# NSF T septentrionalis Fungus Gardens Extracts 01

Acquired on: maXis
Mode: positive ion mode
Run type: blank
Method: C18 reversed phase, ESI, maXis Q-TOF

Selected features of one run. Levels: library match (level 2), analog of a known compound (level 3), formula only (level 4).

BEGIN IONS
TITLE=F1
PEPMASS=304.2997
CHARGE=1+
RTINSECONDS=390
212.2372 100 C14H30N+ (loss of C7H8)
212.2689 10
214.2419 16
231.1674 13
238.0991 10
244.1543 7
249.8645 6
269.8544 7
302.2556 10
304.2992 65 C21H38N+ (precursor)
END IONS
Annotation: Ion formula C21H38N+; adduct and structure open. Class: Benzene and substituted derivatives.

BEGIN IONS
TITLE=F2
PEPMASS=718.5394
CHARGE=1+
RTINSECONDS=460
349.1661 12
428.8622 13
511.2224 13
551.4952 13
575.5016 30 C37H67O4+
577.5155 100
578.5219 21
579.5272 12
581.7706 18
656.3911 12
END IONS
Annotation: phosphatidylethanolamine; PE 34:1; C39H76NO8P; [M+H]+.

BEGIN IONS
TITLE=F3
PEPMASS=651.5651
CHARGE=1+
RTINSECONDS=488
237.2225 15
333.2904 32 C21H37N2O+
334.3018 13
351.3005 100 C21H39N2O2+
352.2891 59
369.3114 93 C21H41N2O3+
370.3084 21
387.3199 30 C21H43N2O4+
397.3390 25
651.5608 20 C39H75N2O5+ (precursor)
END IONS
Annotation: C39H75N2O5+; most likely C39H74N2O5 as [M+H]+. No structure assigned. Class: Carboxylic acids and derivatives.
Candidates for C39H74N2O5 [M+H]+, with the chance of each: CCCCCCCCC=CCCCCCCCC(=O)OC(CCCCCCCCCCCCC)CC(=O)NC(CCCN)C(=O)O (in silico): 0.08; CCCCCCCCC=CCCCCCCCC(=O)OC(CCCCCCCC)CCCCCCC(=O)NC(CCCN)C(=O)O: 0.07; something else: 0.85

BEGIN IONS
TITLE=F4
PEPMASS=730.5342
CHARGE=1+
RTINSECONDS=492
376.3156 15
413.2746 11
589.5188 57 C38H69O4+
590.5168 26
591.5372 33
592.5363 15
695.5308 100
696.5375 44
697.5286 16
727.5570 9
END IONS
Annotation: [M+H]+ of PE 35:2, C40H76NO8P (rule-based lipid annotation).

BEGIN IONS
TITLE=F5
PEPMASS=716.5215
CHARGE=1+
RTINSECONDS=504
219.2143 5
239.2389 6
265.2504 7
563.5054 6 C36H67O4+
575.5013 86 C37H67O4+
576.5016 15
577.5206 100 C37H69O4+
578.5127 25 C36H68NO4+
579.5353 5 C37H71O4+
714.4447 6
END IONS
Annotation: [M+H]+ of PE 34:2, C39H74NO8P (rule-based lipid annotation).

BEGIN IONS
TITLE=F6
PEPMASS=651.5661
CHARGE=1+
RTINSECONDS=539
237.2211 17 C16H29O+
333.2889 33 C21H37N2O+
334.2957 7 C18H40NO4+
351.2998 100 C21H39N2O2+
352.2886 53 C24H36N2+•
369.3105 68 C21H41N2O3+
370.3145 20
387.3199 21 C21H43N2O4+
397.3402 31 C23H45N2O3+
651.5649 22 C39H75N2O5+ (precursor)
END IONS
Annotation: C39H75N2O5+; most likely C39H74N2O5 as [M+H]+. No structure assigned.
Candidates for C39H74N2O5 [M+H]+, with the chance of each: CCCCCCCCC=CCCCCCCCC(=O)OC(CCCCCCCCCCCCC)CC(=O)NC(CCCN)C(=O)O (in silico): 0.08; CCCCCCCCC=CCCCCCCCC(=O)OC(CCCCCCCC)CCCCCCC(=O)NC(CCCN)C(=O)O: 0.07; something else: 0.85

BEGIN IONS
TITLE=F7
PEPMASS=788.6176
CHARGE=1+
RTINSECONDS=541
184.0734 100 C5H15NO4P+
224.9853 16
311.1526 15
447.2343 15
457.3630 15
493.2440 25
671.5248 30
675.3780 20
730.5416 24
743.4390 16
END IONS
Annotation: [M+H]+ of PC 36:1, C44H86NO8P (rule-based lipid annotation).

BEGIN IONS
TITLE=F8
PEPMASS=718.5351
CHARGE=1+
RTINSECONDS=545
247.2535 9
265.2544 9
311.2772 14
575.5016 99 C37H67O4+
576.5059 41
577.5173 100 C37H69O4+
578.5233 38
579.5349 8 C37H71O4+
715.5568 12
716.4442 7
END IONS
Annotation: PE 34:1, C39H76NO8P, [M+H]+; phosphatidylethanolamine by its class-specific fragments.

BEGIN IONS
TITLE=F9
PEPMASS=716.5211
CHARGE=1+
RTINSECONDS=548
220.2101 5
237.2227 7
247.2421 4 C18H31+
265.2527 15 C18H33O+
308.3046 6
418.3076 5 C22H45NO4P+
575.5052 100 C37H67O4+
576.5044 45
577.5189 83 C37H69O4+
578.5229 28
END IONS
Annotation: phosphatidylethanolamine; PE 34:2; C39H74NO8P; [M+H]+.

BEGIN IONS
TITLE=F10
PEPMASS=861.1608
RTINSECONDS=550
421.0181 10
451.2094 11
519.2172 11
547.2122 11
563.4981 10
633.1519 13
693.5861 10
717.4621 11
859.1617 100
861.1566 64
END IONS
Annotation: Not annotated.

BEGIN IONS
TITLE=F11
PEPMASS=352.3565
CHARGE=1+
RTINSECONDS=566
216.2206 5
270.2796 100 C17H36NO+ (loss of C6H10)
271.2894 6
350.1820 11
352.3545 25 C23H46NO+ (precursor)
END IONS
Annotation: Ion formula C23H46NO+; adduct and structure open.
Candidates for C23H45NO [M+H]+, with the chance of each: N-cyclohexylheptadecanamide, CCCCCCCCCCCCCCCCC(=O)NC1CCCCC1: 0.28; something else: 0.72

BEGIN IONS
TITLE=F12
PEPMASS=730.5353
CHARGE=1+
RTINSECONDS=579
261.2487 13
294.2815 12
575.4980 22
589.5183 100 C38H69O4+
590.5190 31
591.5364 67 C38H71O4+
592.5322 13 C37H70NO4+
630.4763 13 C39H67O4P+•
695.5346 28
727.9701 21
END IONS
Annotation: PE 35:2, C40H76NO8P, [M+H]+; phosphatidylethanolamine by its class-specific fragments.

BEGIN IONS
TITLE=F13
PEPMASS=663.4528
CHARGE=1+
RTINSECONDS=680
215.0477 11
352.2890 9
439.2033 21 C26H32O4P+
495.2677 100 C30H40O4P+
496.2661 23
497.2721 7
551.3281 84 C34H48O4P+
552.3385 25
607.3906 17 C38H56O4P+ (loss of C4H8)
663.4552 11 C42H64O4P+ (precursor)
END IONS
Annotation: [M+H]+ of C42H63O4P. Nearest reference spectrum Tris(2,4-di-tert-butylphenyl)phosphate, CC(C)(C)c1ccc(OP(=O)(Oc2ccc(C(C)(C)C)cc2C(C)(C)C)Oc2ccc(C(C)(C)C)cc2C(C)(C)C)c(C(C)(C)C)c1; the fit is partial, so an isomer is as likely. (Organic acids and derivatives > Organic phosphoric acids and derivatives)
